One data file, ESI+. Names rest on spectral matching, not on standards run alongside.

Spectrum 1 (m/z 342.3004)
# over 50%
86.0601 [C4H8NO+]
# 10 to 50%
87.0441 [C4H7O2+]	104.0706 [C4H10NO2+]
# up to 10%
71.0858 [C5H11+]	95.0854 [C7H11+]	342.3006 [precursor]
Interpretation: Putatively GABA-C16:0 (C20H39NO3, [M+H]+): CCCCCCCCCCCCCCCC(=O)NCCCC(=O)O The isomer N-Stearoylglycine fits about as well. It comes off at 833 s.

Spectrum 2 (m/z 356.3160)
# over 50%
100.0757 [C5H10NO+]
# 10 to 50%
87.0442 [C4H7O2+]	118.0863 [C5H12NO2+]
# up to 10%
71.0859	356.3161 [precursor]
Interpretation: Likely formula C21H41NO3 ([M+H]+, ion C21H42NO3+). Likely class: Fatty Acyls. Estimated probability 0.97. It comes off at 858 s.

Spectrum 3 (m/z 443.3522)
# over 50%
165.0911 [C10H13O2+]
# 10 to 50%
81.0700 [C6H9+]	95.0856 [C7H11+]	205.1226 [C13H17O2+]
# up to 10%
83.0857	93.0698 [C7H9+]	109.1012 [C8H13+]	137.0964 [C9H13O+]	149.0963 [C10H13O+]	175.1121	177.0910 [C11H13O2+]	179.1065 [C11H15O2+]	191.1064	203.1070	207.1013 [C12H15O3+]	225.2215	229.1232	245.1529 [C16H21O2+ (C13H26O lost)]	425.3408	443.3506 [precursor]
Interpretation: Ion formula C29H47O3+; adduct and structure open. Likely class: Prenol lipids. Estimated probability 1.00. It comes off at 867 s.

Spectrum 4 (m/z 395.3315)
# over 50%
83.0856 [C6H11+]	377.3215 [C28H41+ (H2O lost)]	395.3299 [precursor]
# 10 to 50%
81.0700 [C6H9+]	95.0854 [C7H11+]	107.0858 [C8H11+]	109.1013 [C8H13+]	123.1168 [C9H15+]	125.1326 [C9H17+]	157.1013 [C12H13+]	159.1171 [C12H15+]	169.1015 [C13H13+]	171.1176 [C13H15+]	183.1169 [C14H15+]	195.1173 [C15H15+]	197.1320 [C15H17+ (C13H26O lost)]	199.1476 [C15H19+ (C13H24O lost)]	211.1484 [C16H19+ (C12H24O lost)]	213.1634 [C16H21+ (C12H22O lost)]	237.1640 [C18H21+ (C10H22O lost)]	251.1799 [C19H23+ (C9H20O lost)]	253.1955 [C19H25+ (C9H18O lost)]	269.1911 [C19H25O+ (C9H18 lost)]	293.2271 [C22H29+ (C6H14O lost)]
# up to 10%
105.0702 [C8H9+]	123.0805 [C8H11O+]	143.0857 [C11H11+]	185.1324 [C14H17+]
Interpretation: Ion formula C28H43O+; adduct and structure open. Likely class: Steroids and steroid derivatives. Estimated probability 1.00. It comes off at 876 s.
Chance of each structure for C28H42O [M+H]+: CC(C)C(C)C=CC(C)C1CC=C2C3=C(CCC21C)C1(C)CCC(O)CC1=CC3, p=10%; not listed, p=90%

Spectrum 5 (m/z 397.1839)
# over 50%
397.1827 [precursor]
# 10 to 50%
123.0419 [C5H8NaO2+]	137.0577 [C6H10NaO2+]	209.0791 [C9H14NaO4+ (C9H16O4 lost)]
# up to 10%
125.0206 [C4H6NaO3+]	163.0732 [C8H12NaO2+]	179.0675 [C8H12NaO3+]	207.0990 [C10H16NaO3+ (C8H14O5 lost)]	223.0947 [C10H16NaO4+ (C8H14O4 lost)]	237.1102 [C11H18NaO4+ (C7H12O4 lost)]	253.1418 [C12H22NaO4+ (C6H8O4 lost)]	265.1042 [C12H18NaO5+ (C6H12O3 lost)]	267.1197 [C12H20NaO5+ (C6H10O3 lost)]	309.1653	323.1482 [C17H23O6+ (CH7NaO2 lost)]	337.1617 [C16H26NaO6+ (C2H4O2 lost)]
Interpretation: Likely formula C18H30O8 ([M+Na]+, ion C18H30NaO8+). Estimated probability 0.93. It comes off at 883 s.

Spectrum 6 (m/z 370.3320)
# over 50%
86.0602 [C4H8NO+]
# 10 to 50%
87.0442 [C4H7O2+]	104.0710 [C4H10NO2+]
# up to 10%
85.1017	190.8918	231.0143
Interpretation: Likely formula C22H43NO3 ([M+H]+, ion C22H44NO3+). Likely class: Fatty Acyls. Estimated probability 0.98. It comes off at 894 s.
Chance of each structure for C22H43NO3 [M+H]+: N-Stearoyl GABA, CCCCCCCCCCCCCCCCCC(=O)NCCCC(=O)O, p=24%; not listed, p=76%

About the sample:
Organism: Solanum lycopersicum
Mass spectrometer: Q Exactive
Study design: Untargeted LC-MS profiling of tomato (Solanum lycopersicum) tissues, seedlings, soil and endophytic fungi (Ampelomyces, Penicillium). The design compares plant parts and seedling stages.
Sample: method: Scherzo column, positive ESI, Q Exactive; material: Roots; extract: methanol-water (1:1)
Data set: Tomato Endophyte Positive Mode
Repository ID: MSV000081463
